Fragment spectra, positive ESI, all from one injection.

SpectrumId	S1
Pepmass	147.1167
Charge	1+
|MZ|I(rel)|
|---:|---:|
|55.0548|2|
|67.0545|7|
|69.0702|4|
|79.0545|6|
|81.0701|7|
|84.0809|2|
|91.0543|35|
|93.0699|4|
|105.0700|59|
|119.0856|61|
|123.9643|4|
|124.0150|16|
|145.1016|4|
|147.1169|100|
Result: Composition C11H15+; not identified further. RT 4.0 min.
Fragment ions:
- 147.1169 = C11H15+ precursor
- 119.0856 = C9H11+
- 105.0700 = C8H9+
- 93.0699 = C7H9+
- 91.0543 = C7H7+
- 81.0701 = C6H9+
- 79.0545 = C6H7+
- 69.0702 = C5H9+
- 67.0545 = C5H7+

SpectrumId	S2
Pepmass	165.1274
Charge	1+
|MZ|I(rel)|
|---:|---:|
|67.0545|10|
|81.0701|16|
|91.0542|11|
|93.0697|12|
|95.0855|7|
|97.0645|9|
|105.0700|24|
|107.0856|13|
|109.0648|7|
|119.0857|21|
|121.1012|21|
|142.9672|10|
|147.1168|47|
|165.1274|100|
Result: Composition C11H17O+; not identified further. Likely class: Organooxygen compounds. RT 4.0 min.
Fragment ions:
- 165.1274 = C11H17O+ precursor
- 147.1168 = C11H15+
- 121.1012 = C9H13+
- 119.0857 = C9H11+
- 109.0648 = C7H9O+
- 107.0856 = C8H11+
- 105.0700 = C8H9+
- 97.0645 = C6H9O+
- 95.0855 = C7H11+
- 93.0697 = C7H9+
- 91.0542 = C7H7+
- 81.0701 = C6H9+
- 67.0545 = C5H7+

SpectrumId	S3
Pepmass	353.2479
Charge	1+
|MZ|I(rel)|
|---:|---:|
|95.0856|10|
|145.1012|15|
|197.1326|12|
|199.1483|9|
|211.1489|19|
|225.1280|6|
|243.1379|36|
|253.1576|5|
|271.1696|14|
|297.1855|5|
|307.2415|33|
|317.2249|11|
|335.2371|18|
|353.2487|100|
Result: Best ion formula, uncertain: C24H33O2+. RT 4.1 min.
Fragment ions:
- 353.2487 = C24H33O2+ precursor
- 335.2371 = C24H31O+
- 307.2415 = C23H31+
- 297.1855 = C20H25O2+
- 271.1696 = C18H23O2+
- 243.1379 = C16H19O2+
- 225.1280 = C16H17O+
- 211.1489 = C16H19+
- 199.1483 = C15H19+
- 197.1326 = C15H17+
- 145.1012 = C11H13+
- 95.0856 = C7H11+

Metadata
Species: Mus musculus
MS platform: Q Exactive
Preparation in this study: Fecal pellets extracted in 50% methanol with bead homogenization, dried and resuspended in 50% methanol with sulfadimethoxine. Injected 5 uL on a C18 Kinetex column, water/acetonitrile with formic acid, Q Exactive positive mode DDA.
Material: feces
Latitude and longitude as deposited: 40.10 N, 107.25 W
Treatment: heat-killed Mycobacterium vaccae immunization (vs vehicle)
Strain: C57BL/6N
Time: day -1
Setting: chronic disruption of rhythms
Method: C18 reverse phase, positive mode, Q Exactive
Social defeat: SD
Study: ONR Primary - Stool
MassIVE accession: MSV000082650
